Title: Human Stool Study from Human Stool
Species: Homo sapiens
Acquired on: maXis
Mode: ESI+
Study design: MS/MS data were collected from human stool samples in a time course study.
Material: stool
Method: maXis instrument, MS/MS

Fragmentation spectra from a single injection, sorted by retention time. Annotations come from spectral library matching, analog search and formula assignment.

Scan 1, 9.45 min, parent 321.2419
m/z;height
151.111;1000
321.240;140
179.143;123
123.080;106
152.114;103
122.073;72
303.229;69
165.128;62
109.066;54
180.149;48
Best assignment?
Composition C20H33O3+; not identified further. (p = 0.99).
Peak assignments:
m/z 321.240 C20H33O3+ (precursor)
m/z 303.229 C20H31O2+ (loss of H2O)
m/z 179.143 C12H19O+
m/z 165.128 C11H17O+
m/z 151.111 C10H15O+
m/z 123.080 C8H11O+
m/z 109.066 C7H9O+

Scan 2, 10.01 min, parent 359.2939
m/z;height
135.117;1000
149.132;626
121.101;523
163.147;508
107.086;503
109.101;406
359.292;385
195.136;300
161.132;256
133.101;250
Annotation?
Composition C24H39O2+; not identified further. Likely class: Steroids and steroid derivatives. (p = 1.00).
Peak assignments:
m/z 359.292 C24H39O2+ (precursor)
m/z 163.147 C12H19+
m/z 161.132 C12H17+
m/z 149.132 C11H17+
m/z 135.117 C10H15+
m/z 133.101 C10H13+
m/z 121.101 C9H13+
m/z 109.101 C8H13+
m/z 107.086 C8H11+

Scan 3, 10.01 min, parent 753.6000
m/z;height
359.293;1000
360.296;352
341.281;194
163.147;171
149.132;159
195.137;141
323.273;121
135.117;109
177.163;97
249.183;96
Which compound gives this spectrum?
C24H40O3, seen as [2M+H]+. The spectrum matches Lithocholic acid, CC(CCC(=O)O)C1CCC2C3CCC4CC(O)CCC4(C)C3CCC12C (MSI level 2).
Peak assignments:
m/z 359.293 C24H39O2+
m/z 323.273 C24H35+
m/z 249.183 C16H25O2+
m/z 195.137 C12H19O2+
m/z 177.163 C13H21+
m/z 163.147 C12H19+
m/z 149.132 C11H17+
m/z 135.117 C10H15+

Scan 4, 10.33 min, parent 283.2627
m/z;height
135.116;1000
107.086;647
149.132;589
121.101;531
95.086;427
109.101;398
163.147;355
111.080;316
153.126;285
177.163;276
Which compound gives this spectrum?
Composition C18H35O2+; not identified further. Likely class: Fatty Acyls. (p = 1.00).
Peak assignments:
m/z 153.126 C10H17O+
m/z 149.132 C11H17+
m/z 135.116 C10H15+
m/z 121.101 C9H13+
m/z 111.080 C7H11O+
m/z 109.101 C8H13+
m/z 107.086 C8H11+
m/z 95.086 C7H11+

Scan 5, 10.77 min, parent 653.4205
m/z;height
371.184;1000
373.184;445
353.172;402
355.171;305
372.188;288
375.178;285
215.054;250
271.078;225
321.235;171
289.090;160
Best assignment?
No annotation.

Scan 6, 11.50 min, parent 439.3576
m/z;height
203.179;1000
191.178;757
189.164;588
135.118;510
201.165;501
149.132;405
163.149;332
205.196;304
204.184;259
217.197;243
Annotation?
Composition C30H47O2+; not identified further. Likely class: Prenol lipids. (p = 1.00).
Peak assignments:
m/z 217.197 C16H25+
m/z 205.196 C15H25+
m/z 203.179 C15H23+
m/z 201.165 C15H21+
m/z 191.178 C14H23+
m/z 189.164 C14H21+
m/z 163.149 C12H19+
m/z 149.132 C11H17+
m/z 135.118 C10H15+

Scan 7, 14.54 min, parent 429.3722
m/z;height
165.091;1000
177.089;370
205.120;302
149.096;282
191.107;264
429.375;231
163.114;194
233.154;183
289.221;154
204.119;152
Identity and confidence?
Composition C29H49O2+; not identified further. (p = 0.94).
Peak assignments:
m/z 429.375 C29H49O2+ (precursor)
m/z 233.154 C15H21O2+
m/z 191.107 C12H15O2+
m/z 165.091 C10H13O2+
m/z 163.114 C11H15O+
m/z 149.096 C10H13O+

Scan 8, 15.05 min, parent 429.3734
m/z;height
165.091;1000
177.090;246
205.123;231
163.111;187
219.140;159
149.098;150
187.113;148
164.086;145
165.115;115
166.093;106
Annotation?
Composition C29H49O2+; not identified further. (p = 0.92).
Peak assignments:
m/z 219.140 C14H19O2+
m/z 205.123 C13H17O2+
m/z 187.113 C13H15O+
m/z 177.090 C11H13O2+
m/z 165.091 C10H13O2+
m/z 163.111 C11H15O+
m/z 149.098 C10H13O+
